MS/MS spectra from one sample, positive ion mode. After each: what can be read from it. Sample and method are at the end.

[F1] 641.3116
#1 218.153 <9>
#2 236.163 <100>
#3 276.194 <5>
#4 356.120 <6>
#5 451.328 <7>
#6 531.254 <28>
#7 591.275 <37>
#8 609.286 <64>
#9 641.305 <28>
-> Unassigned. Retention 5.0 min.

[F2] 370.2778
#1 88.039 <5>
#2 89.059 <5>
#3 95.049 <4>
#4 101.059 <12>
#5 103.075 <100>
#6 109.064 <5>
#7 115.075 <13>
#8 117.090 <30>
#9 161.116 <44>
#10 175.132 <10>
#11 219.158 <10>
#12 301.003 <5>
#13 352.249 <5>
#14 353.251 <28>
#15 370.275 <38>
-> Likely formula C17H36O7 ([M+NH4]+, ion C17H40NO7+). (p = 0.95). Retention 5.4 min.
Peaks:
89.059 C4H9O2+
95.049 C6H7O+
101.059 C5H9O2+
103.075 C5H11O2+
109.064 C7H9O+
115.075 C6H11O2+
117.090 C6H13O2+
161.116 C8H17O3+
175.132 C9H19O3+ loss of C8H21NO4
353.251 C17H37O7+ loss of NH3
370.275 C17H40NO7+ precursor
Ranked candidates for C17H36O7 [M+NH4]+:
CC(O)COC(C)COC(C)COC(C)COC(C)COCCO (in silico), p=7%
OCCCOCCCOCCCOCCCOCCOCCCO (in silico), p=3%
something else, p=90%

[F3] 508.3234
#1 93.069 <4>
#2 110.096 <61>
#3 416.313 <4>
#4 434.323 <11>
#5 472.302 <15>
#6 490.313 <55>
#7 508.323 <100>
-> Ion formula C28H46NO7+; adduct and structure open. (p = 1.00). Retention 5.4 min.
Peaks:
93.069 C7H9+
110.096 C7H12N+
416.313 C26H42NO3+ loss of C2H4O4
434.323 C26H44NO4+ loss of C2H2O3
472.302 C28H42NO5+ loss of 2 H2O
490.313 C28H44NO6+ loss of H2O
508.323 C28H46NO7+ precursor

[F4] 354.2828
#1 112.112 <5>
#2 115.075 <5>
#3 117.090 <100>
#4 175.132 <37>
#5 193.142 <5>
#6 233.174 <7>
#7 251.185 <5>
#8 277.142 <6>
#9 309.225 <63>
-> Likely formula C17H36O6 ([M+NH4]+, ion C17H40NO6+). (p = 0.95). Retention 5.2 min.
Peaks:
115.075 C6H11O2+
117.090 C6H13O2+
175.132 C9H19O3+ loss of C8H21NO3
193.142 C9H21O4+ loss of C8H19NO2
309.225 C15H33O6+ loss of C2H7N
Ranked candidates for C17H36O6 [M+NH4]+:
CCOCC(C)OCC(C)OCC(C)OCC(C)OCC(C)O, p=43%
CCOC(C)COC(C)COC(C)COC(C)COC(C)CO, p=11%
CCOCCCOCCCOCCCOCCCOCCCO (in silico), p=3%
something else, p=43%

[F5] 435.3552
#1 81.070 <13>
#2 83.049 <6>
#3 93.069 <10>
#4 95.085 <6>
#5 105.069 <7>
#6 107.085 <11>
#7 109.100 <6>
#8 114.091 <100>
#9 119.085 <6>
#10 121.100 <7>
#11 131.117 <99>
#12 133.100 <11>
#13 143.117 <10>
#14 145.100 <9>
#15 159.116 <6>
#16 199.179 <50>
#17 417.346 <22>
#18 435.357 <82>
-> Likely formula C26H46N2O3 ([M+H]+, ion C26H47N2O3+). (p = 0.82). Retention 5.3 min.
Peaks:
81.070 C6H9+
83.049 C5H7O+
93.069 C7H9+
95.085 C7H11+
105.069 C8H9+
107.085 C8H11+
109.100 C8H13+
114.091 C6H12NO+
119.085 C9H11+
121.100 C9H13+
131.117 C6H15N2O+
133.100 C10H13+
143.117 C7H15N2O+
145.100 C11H13+
159.116 C12H15+
199.179 C11H23N2O+
417.346 C26H45N2O2+ loss of H2O
435.357 C26H47N2O3+ precursor

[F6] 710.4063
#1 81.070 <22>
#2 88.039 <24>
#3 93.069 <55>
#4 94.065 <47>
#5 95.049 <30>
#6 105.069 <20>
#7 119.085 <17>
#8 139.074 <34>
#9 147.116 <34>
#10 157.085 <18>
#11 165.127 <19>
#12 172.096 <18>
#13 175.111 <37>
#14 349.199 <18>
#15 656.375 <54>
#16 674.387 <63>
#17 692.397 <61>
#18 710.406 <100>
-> Ion formula C37H60NO12+; adduct and structure open. (p = 0.97). Retention 5.2 min.
Peaks:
81.070 C6H9+
88.039 C3H6NO2+
93.069 C7H9+
94.065 C6H8N+
95.049 C6H7O+
105.069 C8H9+
119.085 C9H11+
139.074 C8H11O2+
147.116 C11H15+
157.085 C8H13O3+
165.127 C11H17O+
172.096 C8H14NO3+
175.111 C12H15O+
349.199 C20H29O5+
656.375 C37H54NO9+ loss of 3 H2O
674.387 C37H56NO10+ loss of 2 H2O
692.397 C37H58NO11+ loss of H2O
710.406 C37H60NO12+ precursor

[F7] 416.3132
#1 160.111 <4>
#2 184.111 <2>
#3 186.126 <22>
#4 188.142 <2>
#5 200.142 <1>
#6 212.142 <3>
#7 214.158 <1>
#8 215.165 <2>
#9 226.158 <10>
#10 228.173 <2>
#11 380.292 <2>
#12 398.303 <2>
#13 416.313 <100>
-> Ion formula C26H42NO3+; adduct and structure open. (p = 0.99). Retention 5.4 min.
Peaks:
160.111 C11H14N+
184.111 C13H14N+
186.126 C13H16N+
188.142 C13H18N+
200.142 C14H18N+
212.142 C15H18N+
214.158 C15H20N+
226.158 C16H20N+ loss of C10H22O3
228.173 C16H22N+ loss of C10H20O3
380.292 C26H38NO+ loss of 2 H2O
398.303 C26H40NO2+ loss of H2O
416.313 C26H42NO3+ precursor

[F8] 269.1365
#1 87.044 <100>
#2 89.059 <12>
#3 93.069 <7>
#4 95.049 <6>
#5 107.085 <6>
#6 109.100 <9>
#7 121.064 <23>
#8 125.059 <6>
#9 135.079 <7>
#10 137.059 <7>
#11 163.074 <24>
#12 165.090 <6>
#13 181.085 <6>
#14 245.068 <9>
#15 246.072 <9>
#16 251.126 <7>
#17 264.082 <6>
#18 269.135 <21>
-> Ion formula C14H21O5+; adduct and structure open. (p = 0.98). Retention 5.1 min.
Peaks:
87.044 C4H7O2+ loss of C10H14O3
89.059 C4H9O2+ loss of C10H12O3
93.069 C7H9+ loss of C7H12O5
95.049 C6H7O+ loss of C8H14O4
107.085 C8H11+ loss of C6H10O5
109.100 C8H13+ loss of C6H8O5
121.064 C8H9O+ loss of C6H12O4
125.059 C7H9O2+ loss of C7H12O3
135.079 C9H11O+ loss of C5H10O4
137.059 C8H9O2+ loss of C6H12O3
163.074 C10H11O2+ loss of C4H10O3
165.090 C10H13O2+ loss of C4H8O3
181.085 C10H13O3+ loss of C4H8O2
251.126 C14H19O4+ loss of H2O
269.135 C14H21O5+ precursor

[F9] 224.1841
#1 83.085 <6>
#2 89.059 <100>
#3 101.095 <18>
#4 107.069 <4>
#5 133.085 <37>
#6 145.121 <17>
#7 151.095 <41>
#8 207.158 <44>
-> [M+NH4]+ of C10H22O4: Triethylene glycol monobutyl ether, CCCCOCCOCCOCCO. Class: Organooxygen compounds. (p = 0.96). Retention 5.0 min.
Peaks:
83.085 C6H11+ loss of C4H15NO4
89.059 C4H9O2+ (piece *CCOCCO)
101.095 C6H13O+ (piece *CCOCCCC)
107.069 C4H11O3+ (piece *OCCOCCO)
145.121 C8H17O2+ (piece *CCOCCOCCCC)
151.095 C6H15O4+ (piece *OCCOCCOCCO)
207.158 C10H23O4+ loss of NH3
Ranked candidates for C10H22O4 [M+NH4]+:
Triethylene glycol monobutyl ether, CCCCOCCOCCOCCO, p=96%
something else, p=4%

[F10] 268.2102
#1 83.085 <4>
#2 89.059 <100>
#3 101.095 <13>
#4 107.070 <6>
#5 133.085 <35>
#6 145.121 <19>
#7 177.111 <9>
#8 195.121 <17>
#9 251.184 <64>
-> [M+NH4]+ of C12H26O5: Tetraethyleneglycol monobutyl ether, CCCCOCCOCCOCCOCCO. (p = 0.92). Retention 5.4 min.
Peaks:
83.085 C6H11+ loss of C6H19NO5
89.059 C4H9O2+ (piece *CCOCCO)
101.095 C6H13O+ (piece *CCOCCCC)
107.070 C4H11O3+ (piece *OCCOCCO)
133.085 C6H13O3+ (piece *CCOCCOCCO)
145.121 C8H17O2+ (piece *CCOCCOCCCC)
195.121 C8H19O5+ (piece *OCCOCCOCCOCCO)
251.184 C12H27O5+ loss of NH3
Ranked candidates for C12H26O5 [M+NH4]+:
Tetraethyleneglycol monobutyl ether, CCCCOCCOCCOCCOCCO, p=92%
something else, p=8%

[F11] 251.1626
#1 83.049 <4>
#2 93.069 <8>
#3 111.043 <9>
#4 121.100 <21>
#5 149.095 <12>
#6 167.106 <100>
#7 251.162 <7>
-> Likely formula C15H22O3 ([M+H]+, ion C15H23O3+). (p = 0.83). Retention 5.2 min.
Peaks:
83.049 C5H7O+ loss of C10H16O2
93.069 C7H9+ loss of C8H14O3
111.043 C6H7O2+ loss of C9H16O
121.100 C9H13+ loss of C6H10O3
149.095 C10H13O+ loss of C5H10O2
167.106 C10H15O2+ loss of C5H8O
251.162 C15H23O3+ precursor

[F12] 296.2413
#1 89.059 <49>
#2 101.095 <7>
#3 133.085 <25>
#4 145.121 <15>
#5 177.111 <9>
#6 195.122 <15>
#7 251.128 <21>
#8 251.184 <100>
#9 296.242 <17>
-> Likely formula C14H30O5 ([M+NH4]+, ion C14H34NO5+). (p = 0.95). Retention 5.4 min.
Peaks:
89.059 C4H9O2+
101.095 C6H13O+ loss of C8H21NO4
133.085 C6H13O3+ loss of C8H21NO2
145.121 C8H17O2+ loss of C6H17NO3
195.122 C8H19O5+ loss of C6H15N
251.184 C12H27O5+ loss of C2H7N
296.242 C14H34NO5+ precursor
Ranked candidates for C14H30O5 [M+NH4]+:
1-[2-[2-[2-(2-ethoxyethoxy)ethoxy]ethoxy]ethoxy]butane, CCCCOCCOCCOCCOCCOCC, p=36%
something else, p=64%

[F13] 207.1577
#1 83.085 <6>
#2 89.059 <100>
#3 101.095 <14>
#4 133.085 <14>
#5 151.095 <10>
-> Ion formula C10H23O4+; adduct and structure open. Class: Organooxygen compounds. (p = 1.00). Retention 5.0 min.
Peaks:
83.085 C6H11+ loss of C4H12O4
89.059 C4H9O2+ loss of C6H14O2
101.095 C6H13O+ loss of C4H10O3
133.085 C6H13O3+ loss of C4H10O
151.095 C6H15O4+ loss of C4H8

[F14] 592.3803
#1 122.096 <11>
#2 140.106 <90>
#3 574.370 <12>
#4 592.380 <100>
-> Ion formula C33H54NO8+; adduct and structure open. (p = 0.91). Retention 5.2 min.
Peaks:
122.096 C8H12N+
140.106 C8H14NO+
574.370 C33H52NO7+ loss of H2O
592.380 C33H54NO8+ precursor

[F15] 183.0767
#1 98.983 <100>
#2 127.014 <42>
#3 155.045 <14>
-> [M+H]+ of C6H15O4P: Triethyl phosphate, CCOP(=O)(OCC)OCC. Class: Organic phosphoric acids and derivatives. (p = 0.98). Retention 5.1 min.
Peaks:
98.983 H4O4P+ loss of C6H12
127.014 C2H8O4P+ loss of C4H8
155.045 C4H12O4P+ loss of C2H4
Ranked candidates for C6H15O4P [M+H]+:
Triethyl phosphate, CCOP(=O)(OCC)OCC, p=98%
something else, p=2%

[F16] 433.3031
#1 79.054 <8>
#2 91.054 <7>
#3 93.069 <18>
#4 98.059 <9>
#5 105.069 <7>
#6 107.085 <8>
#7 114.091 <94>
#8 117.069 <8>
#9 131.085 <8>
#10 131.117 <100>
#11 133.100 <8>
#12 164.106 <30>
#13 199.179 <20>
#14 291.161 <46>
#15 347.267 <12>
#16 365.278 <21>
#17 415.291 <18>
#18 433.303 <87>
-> Ion formula C25H41N2O4+; adduct and structure open. (p = 0.99). Retention 5.3 min.
Peaks:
79.054 C6H7+
91.054 C7H7+
93.069 C7H9+
98.059 C5H8NO+
105.069 C8H9+
107.085 C8H11+
114.091 C6H12NO+
117.069 C9H9+
131.085 C10H11+
131.117 C6H15N2O+
133.100 C10H13+
164.106 C10H14NO+
199.179 C11H23N2O+
347.267 C21H35N2O2+ loss of C4H6O2
365.278 C21H37N2O3+ loss of C4H4O
433.303 C25H41N2O4+ precursor

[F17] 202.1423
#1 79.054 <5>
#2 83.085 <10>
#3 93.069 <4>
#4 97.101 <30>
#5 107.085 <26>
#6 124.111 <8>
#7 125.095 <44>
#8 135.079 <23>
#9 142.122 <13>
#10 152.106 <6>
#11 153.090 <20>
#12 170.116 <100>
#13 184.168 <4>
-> Likely formula C10H19NO3 ([M+H]+, ion C10H20NO3+). Class: Fatty Acyls. (p = 0.99). Retention 5.3 min.
Peaks:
79.054 C6H7+ loss of C4H13NO3
83.085 C6H11+ loss of C4H9NO3
93.069 C7H9+ loss of C3H11NO3
97.101 C7H13+ loss of C3H7NO3
107.085 C8H11+ loss of C2H9NO3
124.111 C8H14N+ loss of C2H6O3
125.095 C8H13O+ loss of C2H7NO2
135.079 C9H11O+ loss of CH9NO2
142.122 C8H16NO+ loss of C2H4O2
152.106 C9H14NO+ loss of CH6O2
153.090 C9H13O2+ loss of CH7NO
170.116 C9H16NO2+ loss of CH4O
Ranked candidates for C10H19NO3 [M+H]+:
methyl 9-amino-9-oxononanoate, COC(=O)CCCCCCCC(N)=O, p=42%
10-amino-10-oxodecanoic acid, NC(=O)CCCCCCCCC(=O)O, p=3%
8-amino-3,6-dimethyl-8-oxooctanoic acid, CC(CCC(C)CC(=O)O)CC(N)=O, p=3%
something else, p=52%

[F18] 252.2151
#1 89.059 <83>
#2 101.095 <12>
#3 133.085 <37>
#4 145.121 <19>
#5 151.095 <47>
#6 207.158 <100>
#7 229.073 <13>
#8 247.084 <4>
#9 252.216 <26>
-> Likely formula C12H26O4 ([M+NH4]+, ion C12H30NO4+). (p = 0.94). Retention 5.0 min.
Peaks:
89.059 C4H9O2+ loss of C8H21NO2
101.095 C6H13O+ loss of C6H17NO3
133.085 C6H13O3+ loss of C6H17NO
151.095 C6H15O4+ loss of C6H15N
207.158 C10H23O4+ loss of C2H7N
252.216 C12H30NO4+ precursor

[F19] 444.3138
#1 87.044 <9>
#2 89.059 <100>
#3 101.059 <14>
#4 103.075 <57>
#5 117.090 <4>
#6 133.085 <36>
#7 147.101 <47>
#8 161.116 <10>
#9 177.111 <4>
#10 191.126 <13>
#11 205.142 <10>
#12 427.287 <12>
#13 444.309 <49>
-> Likely formula C20H42O9 ([M+NH4]+, ion C20H46NO9+). (p = 0.93). Retention 5.2 min.
Peaks:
87.044 C4H7O2+
89.059 C4H9O2+
101.059 C5H9O2+
103.075 C5H11O2+
117.090 C6H13O2+
133.085 C6H13O3+
147.101 C7H15O3+
161.116 C8H17O3+
177.111 C8H17O4+
191.126 C9H19O4+
205.142 C10H21O4+
427.287 C20H43O9+ loss of NH3
444.309 C20H46NO9+ precursor

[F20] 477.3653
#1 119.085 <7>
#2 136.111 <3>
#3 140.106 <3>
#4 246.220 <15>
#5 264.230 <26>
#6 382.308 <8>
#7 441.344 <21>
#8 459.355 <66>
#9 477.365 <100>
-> Likely formula C28H48N2O4 ([M+H]+, ion C28H49N2O4+). (p = 0.76). Retention 5.1 min.
Peaks:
119.085 C9H11+
136.111 C9H14N+
140.106 C8H14NO+
246.220 C17H28N+
264.230 C17H30NO+
382.308 C26H40NO+ loss of C2H9NO3
441.344 C28H45N2O2+ loss of 2 H2O
459.355 C28H47N2O3+ loss of H2O
477.365 C28H49N2O4+ precursor

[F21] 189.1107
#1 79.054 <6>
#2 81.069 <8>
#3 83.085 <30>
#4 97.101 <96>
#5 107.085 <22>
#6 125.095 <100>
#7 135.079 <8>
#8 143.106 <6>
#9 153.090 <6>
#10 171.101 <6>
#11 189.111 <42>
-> Level 2: Azelaic acid | C9H16O4 | [M+H]+ | C(CCCC(=O)O)CCCC(=O)O. Retention 5.2 min.
Peaks:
79.054 C6H7+ loss of C3H10O4
81.069 C6H9+ loss of C3H8O4
83.085 C6H11+ loss of C3H6O4
97.101 C7H13+ loss of C2H4O4
107.085 C8H11+ loss of CH6O4
125.095 C8H13O+ loss of CH2O2 + H2O
135.079 C9H11O+ loss of 3 H2O
143.106 C8H15O2+ loss of CH2O2
153.090 C9H13O2+ loss of 2 H2O
171.101 C9H15O3+ loss of H2O
189.111 C9H17O4+ precursor

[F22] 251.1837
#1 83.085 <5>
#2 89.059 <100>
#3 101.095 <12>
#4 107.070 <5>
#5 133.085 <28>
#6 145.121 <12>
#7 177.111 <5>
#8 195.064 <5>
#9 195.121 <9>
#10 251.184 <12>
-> Neutral formula C12H26O5 ([M+H]+); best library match Tetraethyleneglycol monobutyl ether, SMILES CCCCOCCOCCOCCOCCO. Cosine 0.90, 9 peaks. Retention 5.4 min.
Peaks:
83.085 C6H11+ loss of C6H16O5
89.059 C4H9O2+ (piece *CCOCCO)
101.095 C6H13O+ (piece *CCOCCCC)
107.070 C4H11O3+ (piece *OCCOCCO)
133.085 C6H13O3+ (piece *CCOCCOCCO)
145.121 C8H17O2+ (piece *CCOCCOCCCC)
177.111 C8H17O4+ (piece *CCOCCOCCOCCO)
195.121 C8H19O5+ (piece *OCCOCCOCCOCCO)
251.184 C12H27O5+ precursor

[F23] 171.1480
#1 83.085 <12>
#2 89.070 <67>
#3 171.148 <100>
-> Likely formula C9H18N2O ([M+H]+, ion C9H19N2O+). (p = 0.96). Retention 5.3 min.
Peaks:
83.085 C6H11+ loss of C3H8N2O
89.070 C3H9N2O+ loss of C6H10
171.148 C9H19N2O+ precursor
Ranked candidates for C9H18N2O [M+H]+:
1-Cyclohexyl-3-ethylurea, CCNC(=O)NC1CCCCC1, p=29%
3-Cyclohexyl-1,1-dimethylurea, CN(C)C(=O)NC1CCCCC1, p=4%
something else, p=67%

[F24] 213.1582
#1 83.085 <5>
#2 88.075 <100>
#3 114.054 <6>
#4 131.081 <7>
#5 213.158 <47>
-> Ion formula C11H21N2O2+; adduct and structure open. (p = 1.00). Retention 5.2 min.
Peaks:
83.085 C6H11+ loss of C5H10N2O2
88.075 C4H10NO+ loss of C7H11NO
114.054 C5H8NO2+ loss of C6H13N
131.081 C5H11N2O2+ loss of C6H10
213.158 C11H21N2O2+ precursor

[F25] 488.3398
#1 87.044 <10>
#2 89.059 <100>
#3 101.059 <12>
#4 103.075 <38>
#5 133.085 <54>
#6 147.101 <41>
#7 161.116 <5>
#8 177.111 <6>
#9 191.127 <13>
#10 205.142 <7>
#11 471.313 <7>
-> Likely formula C22H46O10 ([M+NH4]+, ion C22H50NO10+). Class: Organooxygen compounds. (p = 0.96). Retention 5.3 min.
Peaks:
87.044 C4H7O2+
89.059 C4H9O2+
101.059 C5H9O2+
103.075 C5H11O2+
133.085 C6H13O3+
147.101 C7H15O3+
161.116 C8H17O3+
177.111 C8H17O4+
191.127 C9H19O4+
205.142 C10H21O4+
471.313 C22H47O10+ loss of NH3
Ranked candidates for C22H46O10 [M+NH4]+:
CCCOCCOCCOCCOCCOCCOCCOCCOCCOCCOC, p=28%
COCCOCCOCCOCCOCCOCCOCCOCCOCCOC(C)C, p=11%
something else, p=61%

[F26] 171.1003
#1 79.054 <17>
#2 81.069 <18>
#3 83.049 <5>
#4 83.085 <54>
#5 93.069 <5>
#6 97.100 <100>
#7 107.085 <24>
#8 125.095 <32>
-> Ion formula C9H15O3+; adduct and structure open. (p = 1.00). Retention 5.1 min.
Peaks:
79.054 C6H7+ loss of C3H8O3
81.069 C6H9+ loss of C3H6O3
83.049 C5H7O+ loss of C4H8O2
83.085 C6H11+ loss of C3H4O3
93.069 C7H9+ loss of C2H6O3
97.100 C7H13+ loss of C2H2O3
107.085 C8H11+ loss of CH2O2 + H2O
125.095 C8H13O+ loss of CH2O2

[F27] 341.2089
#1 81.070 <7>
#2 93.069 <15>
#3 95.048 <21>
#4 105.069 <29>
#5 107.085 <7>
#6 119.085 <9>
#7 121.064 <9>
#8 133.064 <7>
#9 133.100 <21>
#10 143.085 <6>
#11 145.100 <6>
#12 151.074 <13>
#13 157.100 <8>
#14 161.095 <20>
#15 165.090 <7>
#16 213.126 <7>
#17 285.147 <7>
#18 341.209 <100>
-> Ion formula C22H29O3+; adduct and structure open. (p = 1.00). Retention 5.4 min.
Peaks:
81.070 C6H9+
93.069 C7H9+
95.048 C6H7O+
105.069 C8H9+
107.085 C8H11+
119.085 C9H11+
121.064 C8H9O+
133.064 C9H9O+
133.100 C10H13+
143.085 C11H11+ loss of C11H18O3
145.100 C11H13+ loss of C11H16O3
151.074 C9H11O2+ loss of C13H18O
157.100 C12H13+ loss of C10H16O3
161.095 C11H13O+ loss of C11H16O2
165.090 C10H13O2+ loss of C12H16O
213.126 C15H17O+ loss of C7H12O2
285.147 C18H21O3+ loss of C4H8
341.209 C22H29O3+ precursor

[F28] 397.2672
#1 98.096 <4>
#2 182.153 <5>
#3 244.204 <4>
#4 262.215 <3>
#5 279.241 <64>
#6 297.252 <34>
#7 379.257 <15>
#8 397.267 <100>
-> Tentative composition C21H37N2O5+. (p = 0.57). Retention 5.2 min.
Peaks:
98.096 C6H12N+
182.153 C11H20NO+
244.204 C17H26N+ loss of C4H11NO5
262.215 C17H28NO+ loss of C4H9NO4
279.241 C17H31N2O+ loss of C4H6O4
297.252 C17H33N2O2+ loss of C4H4O3
379.257 C21H35N2O4+ loss of H2O
397.267 C21H37N2O5+ precursor

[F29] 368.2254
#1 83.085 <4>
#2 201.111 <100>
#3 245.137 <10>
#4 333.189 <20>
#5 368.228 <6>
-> Likely formula C16H30O8 ([M+NH4]+, ion C16H34NO8+). (p = 0.99). Retention 5.3 min.
Peaks:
83.085 C6H11+
201.111 C10H17O4+ loss of C6H17NO4
333.189 C16H29O7+ loss of H2O + NH3
368.228 C16H34NO8+ precursor
Ranked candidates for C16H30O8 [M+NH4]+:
O=C(O)CCCCCCC(=O)OCCOCCOCCOCCO, p=48%
O=C(CCCCCCC(=O)OCCOCCO)OCCOCCO (in silico), p=5%
something else, p=47%

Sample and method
Source given for the study: environmental samples
Instrument: Q Exactive
Preparation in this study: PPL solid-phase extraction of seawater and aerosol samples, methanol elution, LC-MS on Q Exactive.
Time: bloom 3
Extract: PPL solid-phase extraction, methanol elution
Study: IIN - MART2018 Sea Spray Aerosol
Repository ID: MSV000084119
